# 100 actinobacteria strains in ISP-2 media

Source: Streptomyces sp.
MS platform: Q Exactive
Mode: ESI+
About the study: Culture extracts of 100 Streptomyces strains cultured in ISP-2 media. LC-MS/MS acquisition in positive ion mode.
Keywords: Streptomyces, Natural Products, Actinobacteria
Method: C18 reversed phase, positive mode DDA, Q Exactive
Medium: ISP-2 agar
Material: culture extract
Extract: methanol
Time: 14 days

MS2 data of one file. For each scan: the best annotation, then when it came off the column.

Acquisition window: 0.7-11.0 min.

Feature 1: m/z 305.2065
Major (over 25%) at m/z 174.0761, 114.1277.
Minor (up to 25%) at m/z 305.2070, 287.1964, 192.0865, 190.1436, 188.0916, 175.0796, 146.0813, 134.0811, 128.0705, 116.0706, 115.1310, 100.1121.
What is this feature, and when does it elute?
Ion C14H29N2O5+, likely [M+H]+ of C14H28N2O5; structure open. Class: Peptidomimetics. Confidence 0.98. tR 2.4 min.
Peaks: 305.2070 C14H29N2O5+ precursor; 287.1964 C14H27N2O4+ loss of H2O; 190.1436 C9H20NO3+; 174.0761 C7H12NO4+; 116.0706 C5H10NO2+; 114.1277 C7H16N+

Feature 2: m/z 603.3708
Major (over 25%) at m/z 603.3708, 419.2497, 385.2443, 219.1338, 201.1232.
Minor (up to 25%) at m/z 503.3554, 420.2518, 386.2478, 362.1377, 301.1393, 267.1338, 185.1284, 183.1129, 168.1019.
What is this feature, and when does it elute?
Ion C27H51N6O9+, likely [M+H]+ of C27H50N6O9; structure open. Confidence 0.99. tR 2.2 min.
Ranked candidates for C27H50N6O9 [M+H]+: NCCCCCNC(=O)CCC(=O)N(O)CCCCCNC(=O)CCC(=O)N(O)CCCCCNC(=O)CCC(=O)O (in silico): 0.12; something else: 0.88
Peaks: 603.3708 C27H51N6O9+ precursor; 503.3554 C23H47N6O6+; 419.2497 C18H35N4O7+; 219.1338 C9H19N2O4+; 201.1232 C9H17N2O3+; 185.1284 C9H17N2O2+; 183.1129 C9H15N2O2+; 168.1019 C9H14NO2+

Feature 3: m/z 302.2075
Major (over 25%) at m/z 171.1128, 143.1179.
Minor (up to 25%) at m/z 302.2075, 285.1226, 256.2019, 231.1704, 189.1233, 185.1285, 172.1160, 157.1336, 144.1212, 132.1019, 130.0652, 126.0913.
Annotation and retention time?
Ion C14H28N3O4+, likely [M+H]+ of C14H27N3O4; structure open. Confidence 1.00. tR 1.9 min.
Peaks: 302.2075 C14H28N3O4+ precursor; 256.2019 C13H26N3O2+ loss of CH2O2; 171.1128 C8H15N2O2+; 157.1336 C8H17N2O+; 143.1179 C7H15N2O+; 132.1019 C6H14NO2+; 126.0913 C7H12NO+

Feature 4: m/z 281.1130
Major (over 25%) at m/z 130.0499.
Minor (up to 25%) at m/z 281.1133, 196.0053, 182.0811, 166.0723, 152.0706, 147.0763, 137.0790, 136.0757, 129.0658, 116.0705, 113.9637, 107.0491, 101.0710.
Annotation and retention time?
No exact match. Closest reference: Phenylacetylglutamine, NC(=O)CCC(NC(=O)Cc1ccccc1)C(=O)O ([M+H]+ 265.1183), shifted by +15.9949 (+O). Formula C13H16N2O5, [M+H]+. Treat the relationship as a lead only. tR 0.7 min.
Peaks: 281.1133 C13H17N2O5+ precursor; 152.0706 C8H10NO2+; 147.0763 C5H11N2O3+; 136.0757 C8H10NO+; 130.0499 C5H8NO3+; 129.0658 C5H9N2O2+; 107.0491 C7H7O+; 101.0710 C4H9N2O+

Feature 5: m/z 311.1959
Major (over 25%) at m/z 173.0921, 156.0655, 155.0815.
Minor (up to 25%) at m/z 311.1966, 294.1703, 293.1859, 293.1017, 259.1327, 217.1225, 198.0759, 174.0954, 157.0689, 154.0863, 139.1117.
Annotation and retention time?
Ion C16H27N2O4+, likely [M+H]+ of C16H26N2O4; structure open. Confidence 0.74. tR 2.6 min.
Peaks: 311.1966 C16H27N2O4+ precursor; 173.0921 C7H13N2O3+; 156.0655 C7H10NO3+; 155.0815 C7H11N2O2+

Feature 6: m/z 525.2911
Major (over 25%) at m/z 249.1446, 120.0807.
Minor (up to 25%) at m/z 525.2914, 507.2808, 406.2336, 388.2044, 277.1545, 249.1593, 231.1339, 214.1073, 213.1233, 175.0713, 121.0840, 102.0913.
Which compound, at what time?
Ion C25H41N4O8+, likely [M+H]+ of C25H40N4O8; structure open. Confidence 1.00. tR 2.7 min.
Peaks: 525.2914 C25H41N4O8+ precursor; 507.2808 C25H39N4O7+ loss of H2O; 406.2336 C21H32N3O5+; 277.1545 C15H21N2O3+; 249.1593 C14H21N2O2+; 249.1446 C10H21N2O5+; 231.1339 C10H19N2O4+; 214.1073 C10H16NO4+; 175.0713 C6H11N2O4+; 120.0807 C8H10N+; 102.0913 C5H12NO+

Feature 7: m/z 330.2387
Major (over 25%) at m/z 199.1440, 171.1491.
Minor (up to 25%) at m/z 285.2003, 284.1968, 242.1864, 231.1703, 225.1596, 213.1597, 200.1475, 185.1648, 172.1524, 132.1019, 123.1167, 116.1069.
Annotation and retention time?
Ion C16H32N3O4+, likely [M+H]+ of C16H31N3O4; structure open. Confidence 0.98. tR 2.3 min.
Ranked candidates for C16H31N3O4 [M+H]+: Val-Val-Ile, CCC(C)C(NC(=O)C(NC(=O)C(N)C(C)C)C(C)C)C(=O)O: 0.25; Val-Val-Leu, CC(C)CC(NC(=O)C(NC(=O)C(N)C(C)C)C(C)C)C(=O)O: 0.16; something else: 0.59
Peaks: 284.1968 C14H26N3O3+ loss of C2H6O; 231.1703 C11H23N2O3+ loss of C5H9NO; 199.1440 C10H19N2O2+; 185.1648 C10H21N2O+; 171.1491 C9H19N2O+

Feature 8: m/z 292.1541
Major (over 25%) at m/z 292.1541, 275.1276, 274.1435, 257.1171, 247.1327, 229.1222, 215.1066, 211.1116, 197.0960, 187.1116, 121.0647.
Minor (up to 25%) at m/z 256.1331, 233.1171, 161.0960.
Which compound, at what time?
Ion formula C16H22NO4+; adduct and structure open. Confidence 1.00. tR 2.8 min.
Peaks: 292.1541 C16H22NO4+ precursor; 275.1276 C16H19O4+ loss of NH3; 274.1435 C16H20NO3+ loss of H2O; 257.1171 C16H17O3+ loss of H2O + NH3; 256.1331 C16H18NO2+ loss of 2 H2O; 247.1327 C15H19O3+ loss of CH3NO; 233.1171 C14H17O3+ loss of C2H5NO; 229.1222 C15H17O2+ loss of CH5NO2; 215.1066 C14H15O2+ loss of C2H7NO2; 211.1116 C15H15O+ loss of CH7NO3; 197.0960 C14H13O+ loss of C2H9NO3; 187.1116 C13H15O+; 161.0960 C11H13O+; 121.0647 C8H9O+

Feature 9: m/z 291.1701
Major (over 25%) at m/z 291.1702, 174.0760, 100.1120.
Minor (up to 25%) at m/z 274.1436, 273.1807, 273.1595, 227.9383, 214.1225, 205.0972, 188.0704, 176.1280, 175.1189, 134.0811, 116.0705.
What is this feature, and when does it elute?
Ion formula C16H23N2O3+; adduct and structure open. May be an in-source fragment. Confidence 0.97. tR 1.7 min.
Peaks: 291.1702 C16H23N2O3+ precursor; 274.1436 C16H20NO3+ loss of NH3; 273.1595 C16H21N2O2+ loss of H2O; 214.1225 C14H16NO+ loss of C2H7NO2; 205.0972 C11H13N2O2+ loss of C5H10O; 188.0704 C11H10NO2+; 176.1280 C8H18NO3+; 116.0705 C5H10NO2+; 100.1120 C6H14N+

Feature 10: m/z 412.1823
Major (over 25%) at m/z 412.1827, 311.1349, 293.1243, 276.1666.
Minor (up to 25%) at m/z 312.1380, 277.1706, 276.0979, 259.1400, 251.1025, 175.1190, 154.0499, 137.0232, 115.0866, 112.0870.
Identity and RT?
Ion C17H26N5O7+, likely [M+H]+ of C17H25N5O7; structure open. Class: Carboxylic acids and derivatives. Confidence 1.00. tR 1.4 min.
Ranked candidates for C17H25N5O7 [M+H]+: Benarthin, CC(O)C(NC(=O)C(CCCNC(=N)N)NC(=O)c1cccc(O)c1O)C(=O)O: 0.47; something else: 0.53
Peaks: 412.1827 C17H26N5O7+ precursor; 311.1349 C13H19N4O5+; 293.1243 C13H17N4O4+; 276.1666 C10H22N5O4+; 276.0979 C13H14N3O4+; 259.1400 C10H19N4O4+; 251.1025 C12H15N2O4+; 175.1190 C6H15N4O2+; 154.0499 C7H8NO3+; 137.0232 C7H5O3+; 115.0866 C5H11N2O+; 112.0870 C5H10N3+

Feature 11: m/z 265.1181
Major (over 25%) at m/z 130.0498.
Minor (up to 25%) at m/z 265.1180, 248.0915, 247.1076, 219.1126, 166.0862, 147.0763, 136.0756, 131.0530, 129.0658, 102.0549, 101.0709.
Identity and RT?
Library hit: Phenylacetylglutamine; C13H16N2O4; [M+H]+; NC(=O)CCC(NC(=O)Cc1ccccc1)C(=O)O. Compound class: Organic acids and derivatives / Carboxylic acids and derivatives. tR 1.7 min.
Peaks: 265.1180 C13H17N2O4+ precursor; 248.0915 C13H14NO4+ loss of NH3; 247.1076 C13H15N2O3+ loss of H2O; 147.0763 C5H11N2O3+ from *NC(CCC(N)=O)C(=O)O; 136.0756 C8H10NO+ from *NC(=O)Cc1ccccc1; 130.0498 C5H8NO3+ from *C(CCC(N)=O)C(=O)O; 129.0658 C5H9N2O2+; 101.0709 C4H9N2O+

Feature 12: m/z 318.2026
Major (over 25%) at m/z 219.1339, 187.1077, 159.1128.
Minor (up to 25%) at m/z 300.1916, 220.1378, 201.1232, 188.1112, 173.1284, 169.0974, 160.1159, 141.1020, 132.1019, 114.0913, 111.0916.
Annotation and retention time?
Ion C14H28N3O5+, likely [M+H]+ of C14H27N3O5; structure open. Class: Polypeptides. Confidence 0.97. tR 2.1 min.
Peaks: 300.1916 C14H26N3O4+ loss of H2O; 219.1339 C9H19N2O4+ loss of C5H9NO; 201.1232 C9H17N2O3+; 187.1077 C8H15N2O3+; 173.1284 C8H17N2O2+; 159.1128 C7H15N2O2+; 132.1019 C6H14NO2+; 111.0916 C6H11N2+

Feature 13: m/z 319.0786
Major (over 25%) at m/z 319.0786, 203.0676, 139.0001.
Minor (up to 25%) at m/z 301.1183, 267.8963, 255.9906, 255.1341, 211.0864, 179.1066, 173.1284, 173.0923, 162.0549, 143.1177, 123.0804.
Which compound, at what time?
Ion formula C14H16NaO7+; adduct and structure open. Another ion of the same compound would help confirm this. Confidence 0.97. tR 1.5 min.
Peaks: 319.0786 C14H16NaO7+ precursor; 203.0676 C10H12NaO3+; 179.1066 C11H15O2+; 139.0001 C4H4NaO4+

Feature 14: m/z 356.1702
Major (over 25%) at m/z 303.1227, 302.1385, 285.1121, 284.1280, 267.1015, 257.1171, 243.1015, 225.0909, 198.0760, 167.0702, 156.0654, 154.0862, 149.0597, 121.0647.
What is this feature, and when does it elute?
Ion formula C17H26NO7+; adduct and structure open. Confidence 1.00. tR 2.7 min.
Peaks: 303.1227 C17H19O5+ loss of 2 H2O + NH3; 302.1385 C17H20NO4+ loss of 3 H2O; 285.1121 C17H17O4+ loss of H9NO3; 284.1280 C17H18NO3+ loss of H8O4; 267.1015 C17H15O3+ loss of H11NO4; 257.1171 C16H17O3+ loss of CH9NO4; 243.1015 C15H15O3+; 225.0909 C15H13O2+; 198.0760 C9H12NO4+; 167.0702 C9H11O3+; 156.0654 C7H10NO3+; 154.0862 C8H12NO2+; 149.0597 C9H9O2+; 121.0647 C8H9O+

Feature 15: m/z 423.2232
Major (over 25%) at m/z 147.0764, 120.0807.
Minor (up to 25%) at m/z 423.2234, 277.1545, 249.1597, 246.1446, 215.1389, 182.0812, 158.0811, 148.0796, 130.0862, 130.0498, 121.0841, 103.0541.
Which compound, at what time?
Ion C20H31N4O6+, likely [M+H]+ of C20H30N4O6; structure open. Confidence 1.00. tR 2.0 min.
Peaks: 423.2234 C20H31N4O6+ precursor; 277.1545 C15H21N2O3+; 249.1597 C14H21N2O2+; 147.0764 C5H11N2O3+; 130.0498 C5H8NO3+; 120.0807 C8H10N+

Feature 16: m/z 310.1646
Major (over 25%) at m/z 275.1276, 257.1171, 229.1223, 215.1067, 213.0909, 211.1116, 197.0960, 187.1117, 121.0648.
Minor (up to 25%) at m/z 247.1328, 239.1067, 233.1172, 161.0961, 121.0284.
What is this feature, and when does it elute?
Ion formula C16H24NO5+; adduct and structure open. Confidence 1.00. tR 2.8 min.
Peaks: 275.1276 C16H19O4+ loss of H2O + NH3; 257.1171 C16H17O3+ loss of 2 H2O + NH3; 247.1328 C15H19O3+ loss of CH5NO2; 239.1067 C16H15O2+ loss of H9NO3; 233.1172 C14H17O3+ loss of C2H7NO2; 229.1223 C15H17O2+ loss of CH7NO3; 215.1067 C14H15O2+ loss of C2H9NO3; 213.0909 C14H13O2+ loss of C2H11NO3; 211.1116 C15H15O+ loss of CH9NO4; 197.0960 C14H13O+; 187.1117 C13H15O+; 161.0961 C11H13O+; 121.0648 C8H9O+; 121.0284 C7H5O2+

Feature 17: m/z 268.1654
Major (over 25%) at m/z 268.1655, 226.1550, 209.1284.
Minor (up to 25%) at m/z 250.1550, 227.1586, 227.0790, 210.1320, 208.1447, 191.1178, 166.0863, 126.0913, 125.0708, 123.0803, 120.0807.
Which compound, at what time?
Ion C13H22N3O3+, likely [M+H]+ of C13H21N3O3; structure open. Class: Carboxylic acids and derivatives. Confidence 0.94. tR 1.1 min.
Ranked candidates for C13H21N3O3 [M+H]+: CC(=O)NCCCCC1NC(=O)C2CCCN2C1=O (in silico): 0.21; something else: 0.79
Peaks: 268.1655 C13H22N3O3+ precursor; 226.1550 C11H20N3O2+ loss of C2H2O; 209.1284 C11H17N2O2+ loss of C2H5NO

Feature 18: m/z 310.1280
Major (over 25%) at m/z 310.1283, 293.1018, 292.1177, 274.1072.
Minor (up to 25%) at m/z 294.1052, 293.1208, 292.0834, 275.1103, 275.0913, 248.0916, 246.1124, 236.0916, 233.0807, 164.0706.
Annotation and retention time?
Ion C15H20NO6+, likely [M+H]+ of C15H19NO6; structure open. Confidence 0.98. tR 2.2 min.
Peaks: 310.1283 C15H20NO6+ precursor; 293.1018 C15H17O6+ loss of NH3; 292.1177 C15H18NO5+ loss of H2O; 275.0913 C15H15O5+ loss of H2O + NH3; 274.1072 C15H16NO4+ loss of 2 H2O; 248.0916 C13H14NO4+ loss of C2H6O2; 236.0916 C12H14NO4+ loss of C3H6O2; 233.0807 C13H13O4+ loss of C2H7NO2; 164.0706 C9H10NO2+

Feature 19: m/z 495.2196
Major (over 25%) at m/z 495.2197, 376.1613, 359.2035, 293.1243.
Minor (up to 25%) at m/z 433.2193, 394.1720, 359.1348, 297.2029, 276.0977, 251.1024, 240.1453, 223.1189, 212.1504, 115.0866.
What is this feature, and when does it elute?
Ion C21H31N6O8+, likely [M+H]+ of C21H30N6O8; structure open. Class: Carboxylic acids and derivatives. Confidence 1.00. tR 1.4 min.
Peaks: 495.2197 C21H31N6O8+ precursor; 433.2193 C20H29N6O5+ loss of CH2O3; 394.1720 C17H24N5O6+; 376.1613 C17H22N5O5+; 359.2035 C14H27N6O5+; 359.1348 C17H19N4O5+; 276.0977 C13H14N3O4+; 251.1024 C12H15N2O4+; 212.1504 C9H18N5O+; 115.0866 C5H11N2O+

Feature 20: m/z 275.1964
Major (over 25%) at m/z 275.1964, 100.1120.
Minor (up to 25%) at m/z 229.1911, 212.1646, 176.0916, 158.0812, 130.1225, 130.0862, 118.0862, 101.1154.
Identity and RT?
Ion C13H27N2O4+, likely [M+H]+ of C13H26N2O4; structure open. Class: Peptidomimetics. Confidence 1.00. tR 2.7 min.
Ranked candidates for C13H26N2O4 [M+H]+: valinoctin A, CCCCCC(N)C(O)C(=O)NC(C(=O)O)C(C)C: 0.28; CC(C)CCC(N)C(O)C(=O)NC(C(=O)O)C(C)C: 0.04; something else: 0.68
Peaks: 275.1964 C13H27N2O4+ precursor; 176.0916 C7H14NO4+ loss of C6H13N; 130.0862 C6H12NO2+; 100.1120 C6H14N+

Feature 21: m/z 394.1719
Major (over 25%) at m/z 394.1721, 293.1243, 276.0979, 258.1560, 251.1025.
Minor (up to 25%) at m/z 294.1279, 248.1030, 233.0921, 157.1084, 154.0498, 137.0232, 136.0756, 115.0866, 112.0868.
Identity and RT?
Ion C17H24N5O6+, likely [M+H]+ of C17H23N5O6; structure open. Class: Carboxylic acids and derivatives. Confidence 0.96. tR 1.7 min.
Peaks: 394.1721 C17H24N5O6+ precursor; 293.1243 C13H17N4O4+; 276.0979 C13H14N3O4+; 258.1560 C10H20N5O3+; 251.1025 C12H15N2O4+; 248.1030 C12H14N3O3+; 233.0921 C12H13N2O3+; 157.1084 C6H13N4O+; 154.0498 C7H8NO3+; 137.0232 C7H5O3+; 136.0756 C8H10NO+; 115.0866 C5H11N2O+; 112.0868 C5H10N3+

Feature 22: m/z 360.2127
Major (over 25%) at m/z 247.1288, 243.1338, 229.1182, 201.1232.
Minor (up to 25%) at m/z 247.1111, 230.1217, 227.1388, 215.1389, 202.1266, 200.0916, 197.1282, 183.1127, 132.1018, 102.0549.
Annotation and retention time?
Ion C16H30N3O6+, likely [M+H]+ of C16H29N3O6; structure open. Confidence 0.96. tR 2.2 min.
Peaks: 247.1288 C10H19N2O5+; 243.1338 C11H19N2O4+; 229.1182 C10H17N2O4+; 227.1388 C11H19N2O3+; 215.1389 C10H19N2O3+; 201.1232 C9H17N2O3+; 200.0916 C9H14NO4+; 197.1282 C10H17N2O2+; 183.1127 C9H15N2O2+; 132.1018 C6H14NO2+; 102.0549 C4H8NO2+

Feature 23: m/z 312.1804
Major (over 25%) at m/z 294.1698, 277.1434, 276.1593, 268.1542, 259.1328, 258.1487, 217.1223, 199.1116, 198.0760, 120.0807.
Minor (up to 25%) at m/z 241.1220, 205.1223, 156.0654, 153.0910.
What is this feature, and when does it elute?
Ion formula C16H26NO5+; adduct and structure open. Confidence 1.00. tR 2.9 min.
Peaks: 294.1698 C16H24NO4+ loss of H2O; 277.1434 C16H21O4+ loss of H2O + NH3; 276.1593 C16H22NO3+ loss of 2 H2O; 268.1542 C14H22NO4+ loss of C2H4O; 259.1328 C16H19O3+ loss of 2 H2O + NH3; 258.1487 C16H20NO2+ loss of 3 H2O; 241.1220 C16H17O2+ loss of H9NO3; 217.1223 C14H17O2+ loss of C2H9NO3; 205.1223 C13H17O2+; 199.1116 C14H15O+; 198.0760 C9H12NO4+; 156.0654 C7H10NO3+; 153.0910 C9H13O2+; 120.0807 C8H10N+

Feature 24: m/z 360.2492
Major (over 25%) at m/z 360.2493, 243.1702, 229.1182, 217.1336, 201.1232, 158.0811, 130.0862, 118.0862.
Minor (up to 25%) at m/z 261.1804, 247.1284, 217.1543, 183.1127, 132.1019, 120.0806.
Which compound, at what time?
Ion C17H34N3O5+, likely [M+H]+ of C17H33N3O5; structure open. Confidence 0.95. tR 2.6 min.
Peaks: 360.2493 C17H34N3O5+ precursor; 261.1804 C12H25N2O4+ loss of C5H9NO; 247.1284 C10H19N2O5+; 243.1702 C12H23N2O3+; 229.1182 C10H17N2O4+; 217.1543 C10H21N2O3+; 201.1232 C9H17N2O3+; 183.1127 C9H15N2O2+; 158.0811 C7H12NO3+; 132.1019 C6H14NO2+; 130.0862 C6H12NO2+; 120.0806 C8H10N+; 118.0862 C5H12NO2+

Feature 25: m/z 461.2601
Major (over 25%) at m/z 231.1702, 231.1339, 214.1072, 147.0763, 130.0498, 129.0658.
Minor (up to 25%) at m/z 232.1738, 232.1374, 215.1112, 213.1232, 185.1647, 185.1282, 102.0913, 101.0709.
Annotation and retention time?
Ion formula C20H37N4O8+; adduct and structure open. Class: Carboxylic acids and derivatives. Confidence 0.99. tR 0.9 min.
Peaks: 231.1702 C11H23N2O3+; 231.1339 C10H19N2O4+; 214.1072 C10H16NO4+; 213.1232 C10H17N2O3+; 185.1647 C10H21N2O+; 185.1282 C9H17N2O2+; 147.0763 C5H11N2O3+; 130.0498 C5H8NO3+; 129.0658 C5H9N2O2+; 102.0913 C5H12NO+; 101.0709 C4H9N2O+

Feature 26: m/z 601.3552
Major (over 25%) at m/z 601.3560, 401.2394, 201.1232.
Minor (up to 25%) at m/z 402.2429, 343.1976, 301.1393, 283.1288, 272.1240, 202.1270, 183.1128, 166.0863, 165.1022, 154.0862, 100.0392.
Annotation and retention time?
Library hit: deferrioxamine E; C27H48N6O9; [M+H]+; O=C1CCC(=O)N(O)CCCCCNC(=O)CCC(=O)N(O)CCCCCNC(=O)CCC(=O)N(O)CCCCCN1. Compound class: Phenylpropanoids and polyketides / Macrolactams. tR 2.9 min.
Peaks: 601.3560 C27H49N6O9+ precursor; 401.2394 C18H33N4O6+; 201.1232 C9H17N2O3+; 183.1128 C9H15N2O2+; 166.0863 C9H12NO2+; 165.1022 C9H13N2O+; 154.0862 C8H12NO2+; 100.0392 C4H6NO2+

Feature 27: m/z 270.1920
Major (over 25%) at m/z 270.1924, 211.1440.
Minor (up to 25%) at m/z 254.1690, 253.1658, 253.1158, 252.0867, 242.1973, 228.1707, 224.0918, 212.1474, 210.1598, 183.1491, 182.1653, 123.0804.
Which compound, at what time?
Ion C12H24N5O2+, likely [M+H]+ of C12H23N5O2; structure open. Class: Carboxylic acids and derivatives. Confidence 0.97. tR 0.8 min.
Ranked candidates for C12H23N5O2 [M+H]+: cyclo(L-Leu-Arg), CC(C)CC1NC(=O)C(CCCNC(=N)N)NC1=O: 0.42; CCC(C)C1NC(=O)C(CCCNC(=N)N)NC1=O (in silico): 0.04; something else: 0.54
Peaks: 270.1924 C12H24N5O2+ precursor; 253.1658 C12H21N4O2+ loss of NH3; 211.1440 C11H19N2O2+ loss of CH5N3; 210.1598 C11H20N3O+ loss of CH4N2O; 183.1491 C10H19N2O+ loss of C2H5N3O

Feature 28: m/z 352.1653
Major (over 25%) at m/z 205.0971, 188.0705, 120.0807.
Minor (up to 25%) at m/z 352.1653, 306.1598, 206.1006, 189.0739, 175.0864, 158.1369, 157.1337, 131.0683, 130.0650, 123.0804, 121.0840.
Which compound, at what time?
H-phe-trp-oh, C20H21N3O3, [M+H]+, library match (level 2). SMILES c1ccc(CC(N)C(=O)NC(Cc2c[nH]c3ccccc23)C(=O)O)cc1. Compound class: Carboxylic acids and derivatives. tR 3.0 min.
Peaks: 352.1653 C20H22N3O3+ precursor; 306.1598 C19H20N3O+ loss of CH2O2; 205.0971 C11H13N2O2+ from *NC(Cc1c[nH]c2ccccc12)C(=O)O; 188.0705 C11H10NO2+ from *C(Cc1c[nH]c2ccccc12)C(=O)O; 175.0864 C10H11N2O+; 130.0650 C9H8N+ indolylmethyl (quinolinium); 120.0807 C8H10N+ phenylalanine immonium

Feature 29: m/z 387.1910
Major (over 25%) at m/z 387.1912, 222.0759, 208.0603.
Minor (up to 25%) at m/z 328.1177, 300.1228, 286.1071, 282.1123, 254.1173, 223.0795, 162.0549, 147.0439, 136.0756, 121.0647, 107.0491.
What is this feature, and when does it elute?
Ion C21H27N2O5+, likely [M]+ of C21H27N2O5; structure open. Class: Carboxylic acids and derivatives. Confidence 0.95. tR 1.9 min.
Ranked candidates for C21H27N2O5 [M]+: C[N+](C)(C)C(Cc1ccc(O)cc1)C(=O)NC(Cc1ccc(O)cc1)C(=O)O (in silico): 0.22; something else: 0.78
Peaks: 387.1912 C21H27N2O5+ precursor; 328.1177 C18H18NO5+ loss of C3H9N; 300.1228 C17H18NO4+ loss of C4H9NO; 286.1071 C16H16NO4+; 282.1123 C17H16NO3+; 254.1173 C16H16NO2+; 222.0759 C11H12NO4+; 208.0603 C10H10NO4+; 162.0549 C9H8NO2+; 147.0439 C9H7O2+; 136.0756 C8H10NO+; 121.0647 C8H9O+; 107.0491 C7H7O+

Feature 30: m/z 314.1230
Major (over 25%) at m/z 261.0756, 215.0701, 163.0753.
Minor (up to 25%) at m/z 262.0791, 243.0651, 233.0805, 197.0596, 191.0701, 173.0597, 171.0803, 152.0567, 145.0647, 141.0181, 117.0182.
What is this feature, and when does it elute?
Ion formula C14H20NO7+; adduct and structure open. Confidence 0.99. tR 1.4 min.
Peaks: 261.0756 C14H13O5+ loss of 2 H2O + NH3; 243.0651 C14H11O4+ loss of H9NO3; 233.0805 C13H13O4+ loss of CH7NO3; 215.0701 C13H11O3+ loss of CH9NO4; 197.0596 C13H9O2+; 191.0701 C11H11O3+; 173.0597 C11H9O2+; 171.0803 C12H11O+; 163.0753 C10H11O2+; 145.0647 C10H9O+; 141.0181 C6H5O4+; 117.0182 C4H5O4+

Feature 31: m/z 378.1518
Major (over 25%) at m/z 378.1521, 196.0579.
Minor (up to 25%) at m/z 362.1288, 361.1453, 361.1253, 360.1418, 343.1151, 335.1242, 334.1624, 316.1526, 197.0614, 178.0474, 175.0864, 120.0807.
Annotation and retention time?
Ion C17H25NNaO7+, likely [M+Na]+ of C17H25NO7; structure open. Confidence 0.94. tR 2.7 min.
Peaks: 378.1521 C17H25NNaO7+ precursor; 361.1253 C17H22NaO7+ loss of NH3; 360.1418 C17H23NNaO6+ loss of H2O; 196.0579 C7H11NNaO4+

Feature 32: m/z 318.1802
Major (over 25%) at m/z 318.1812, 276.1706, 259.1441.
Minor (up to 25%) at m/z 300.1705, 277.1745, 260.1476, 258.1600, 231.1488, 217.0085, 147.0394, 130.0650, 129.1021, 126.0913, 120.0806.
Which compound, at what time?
Ion C17H24N3O3+, likely [M+H]+ of C17H23N3O3; structure open. Class: Carboxylic acids and derivatives. Confidence 0.98. tR 2.4 min.
Ranked candidates for C17H23N3O3 [M+H]+: CC(=O)NCCCCC1NC(=O)C(Cc2ccccc2)NC1=O (in silico): 0.17; something else: 0.83
Peaks: 318.1812 C17H24N3O3+ precursor; 276.1706 C15H22N3O2+ loss of C2H2O; 259.1441 C15H19N2O2+ loss of C2H5NO; 258.1600 C15H20N3O+ loss of C2H4O2; 231.1488 C14H19N2O+ loss of C3H5NO2; 126.0913 C7H12NO+
